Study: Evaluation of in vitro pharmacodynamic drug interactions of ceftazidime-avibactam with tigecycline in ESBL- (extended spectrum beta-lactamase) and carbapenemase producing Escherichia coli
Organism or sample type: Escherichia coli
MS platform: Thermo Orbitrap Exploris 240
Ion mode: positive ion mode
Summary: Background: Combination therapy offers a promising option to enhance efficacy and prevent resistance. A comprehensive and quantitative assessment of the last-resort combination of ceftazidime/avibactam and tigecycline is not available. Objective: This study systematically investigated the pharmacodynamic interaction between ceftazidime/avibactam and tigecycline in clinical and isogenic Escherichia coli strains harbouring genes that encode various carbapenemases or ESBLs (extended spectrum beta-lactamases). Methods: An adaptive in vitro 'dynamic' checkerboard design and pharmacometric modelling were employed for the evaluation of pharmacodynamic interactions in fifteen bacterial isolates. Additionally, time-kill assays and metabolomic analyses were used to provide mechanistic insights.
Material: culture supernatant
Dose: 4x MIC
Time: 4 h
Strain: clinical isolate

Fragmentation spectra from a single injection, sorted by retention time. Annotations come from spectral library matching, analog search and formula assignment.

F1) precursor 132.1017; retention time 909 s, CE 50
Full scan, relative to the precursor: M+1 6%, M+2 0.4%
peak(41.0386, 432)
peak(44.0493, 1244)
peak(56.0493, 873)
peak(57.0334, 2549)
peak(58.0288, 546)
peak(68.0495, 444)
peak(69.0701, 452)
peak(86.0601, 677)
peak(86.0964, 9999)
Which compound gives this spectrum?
Losses: CH2O2 (formic acid (or H2O + CO)) to 86.0964, C4H8O2 (C4H8O2) to 44.0493. Characteristic ions: 86.0964 leucine/isoleucine immonium. Formula C6H13NO2, ion [M+H]+. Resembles Leucine (CC(C)CC(N)C(=O)O) but not peak for peak; possibly an isomer.

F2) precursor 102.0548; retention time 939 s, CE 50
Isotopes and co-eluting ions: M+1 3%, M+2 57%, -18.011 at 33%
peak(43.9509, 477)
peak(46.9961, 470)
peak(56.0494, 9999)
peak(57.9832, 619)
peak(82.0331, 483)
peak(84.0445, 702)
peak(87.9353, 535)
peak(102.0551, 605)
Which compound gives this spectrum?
Fragment formulas: 84.0445 C4H6NO+, 56.0494 C3H6N+. The ion is C4H8NO2+. May be an in-source fragment. (p = 1.00)

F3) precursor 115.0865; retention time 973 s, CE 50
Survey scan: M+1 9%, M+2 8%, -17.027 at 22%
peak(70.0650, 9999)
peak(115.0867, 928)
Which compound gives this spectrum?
The ion is C5H11N2O+. Likely class: Carboxylic acids and derivatives. (p = 1.00).
Structure candidates, most likely first: 3-aminopiperidin-2-one, NC1CCCNC1=O as [M+H]+, p=22% | Ornithine, NCCCC(N)C(=O)O as [M+H-H2O]+, p=16% | prolinamide, NC(=O)C1CCCN1 as [M+H]+, p=4% | something else, p=58%

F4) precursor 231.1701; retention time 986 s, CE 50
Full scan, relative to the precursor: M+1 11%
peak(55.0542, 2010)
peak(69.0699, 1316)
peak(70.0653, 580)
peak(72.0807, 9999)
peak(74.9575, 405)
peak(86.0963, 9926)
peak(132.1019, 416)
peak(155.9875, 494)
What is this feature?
Peaks explained: 86.0963 C5H12N+, 72.0807 C4H10N+, 55.0542 C4H7+. Level 3: C11H22N2O3 | [M+H]+ | ValylIsoleucine or isomer | CCC(C)C(NC(=O)C(N)C(C)C)C(=O)O Ambiguous: Leucylvaline (CC(C)CC(N)C(=O)NC(C(=O)O)C(C)C) fits too.

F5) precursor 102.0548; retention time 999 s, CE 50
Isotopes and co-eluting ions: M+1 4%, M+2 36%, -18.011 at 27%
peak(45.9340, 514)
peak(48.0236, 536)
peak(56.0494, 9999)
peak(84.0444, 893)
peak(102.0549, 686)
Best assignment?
Peaks explained: 84.0444 C4H6NO+, 56.0494 C3H6N+. The ion is C4H8NO2+. Likely class: Carboxylic acids and derivatives. May be an in-source fragment. (p = 1.00)

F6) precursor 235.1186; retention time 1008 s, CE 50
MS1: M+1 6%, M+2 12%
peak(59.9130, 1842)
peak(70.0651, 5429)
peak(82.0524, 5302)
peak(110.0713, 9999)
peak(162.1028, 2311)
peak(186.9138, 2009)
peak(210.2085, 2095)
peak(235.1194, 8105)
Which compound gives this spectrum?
Assigned ions: 162.1028 C9H12N3+, 110.0713 C5H8N3+, 70.0651 C4H8N+. The ion is C11H15N4O2+. (p = 1.00)

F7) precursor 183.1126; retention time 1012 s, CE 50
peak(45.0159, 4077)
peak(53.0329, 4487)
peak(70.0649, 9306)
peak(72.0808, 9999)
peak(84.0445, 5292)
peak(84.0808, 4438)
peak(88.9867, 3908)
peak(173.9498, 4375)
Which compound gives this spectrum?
Assigned ions: 72.0808 C4H10N+, 70.0649 C4H8N+. The ion is C9H15N2O2+. (p = 0.99)

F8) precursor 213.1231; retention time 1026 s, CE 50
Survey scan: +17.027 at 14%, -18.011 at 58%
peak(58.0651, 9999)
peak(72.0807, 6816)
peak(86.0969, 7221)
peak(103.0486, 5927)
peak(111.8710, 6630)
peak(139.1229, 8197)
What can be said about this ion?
Fragment formulas: 139.1229 C8H15N2+, 86.0969 C5H12N+, 72.0807 C4H10N+, 58.0651 C3H8N+. The ion is C10H17N2O3+. (p = 0.99).
Structure candidates for C10H16N2O3 [M+H]+, most likely first: Pro-Pro, O=C(O)C1CCCN1C(=O)C1CCCN1, p=11% | something else, p=89%

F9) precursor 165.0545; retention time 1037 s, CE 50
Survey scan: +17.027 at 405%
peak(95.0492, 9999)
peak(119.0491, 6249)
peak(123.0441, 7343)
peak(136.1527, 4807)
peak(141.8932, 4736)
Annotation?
Fragments: 123.0441 C7H7O2+, 119.0491 C8H7O+, 95.0492 C6H7O+. The ion is C9H9O3+. (p = 1.00)

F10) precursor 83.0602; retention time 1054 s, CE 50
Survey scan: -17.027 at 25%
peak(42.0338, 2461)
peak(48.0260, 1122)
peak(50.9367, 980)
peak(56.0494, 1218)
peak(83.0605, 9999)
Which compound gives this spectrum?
Fragments: 56.0494 C3H6N+, 42.0338 C2H4N+. The ion is C4H7N2+. (p = 1.00)

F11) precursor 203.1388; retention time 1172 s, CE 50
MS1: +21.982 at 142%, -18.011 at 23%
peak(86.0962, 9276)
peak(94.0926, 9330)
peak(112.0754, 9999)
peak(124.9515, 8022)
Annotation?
Assigned ions: 112.0754 C6H10NO+, 86.0962 C5H12N+. The ion is C9H19N2O3+. (p = 0.93).
Structure candidates for C9H18N2O3 [M+H]+, most likely first: Leu-ala, CC(C)CC(N)C(=O)NC(C)C(=O)O, p=4% | Ala-Ile, CCC(C)C(NC(=O)C(C)N)C(=O)O, p=3% | H-ile-ala-oh, CCC(C)C(N)C(=O)NC(C)C(=O)O, p=3% | something else, p=90%

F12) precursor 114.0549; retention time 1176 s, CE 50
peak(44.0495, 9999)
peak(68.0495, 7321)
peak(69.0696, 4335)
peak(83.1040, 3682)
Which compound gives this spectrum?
Assigned ions: 68.0495 C4H6N+, 44.0495 C2H6N+. The ion is C5H8NO2+. (p = 0.99).
Structure candidates, most likely first: 1-Pyrroline-5-carboxylic acid, O=C(O)C1CCC=N1 as [M+H]+, p=15% | 4-hydroxyproline, O=C(O)C1CC(O)CN1 as [M+H-H2O]+, p=5% | Propargylglycine, C#CCC(N)C(=O)O as [M+H]+, p=3% | Acetic acid, 2-(prop-2-ynylamino)-, C#CCNCC(=O)O as [M+H]+, p=3% | something else, p=74%
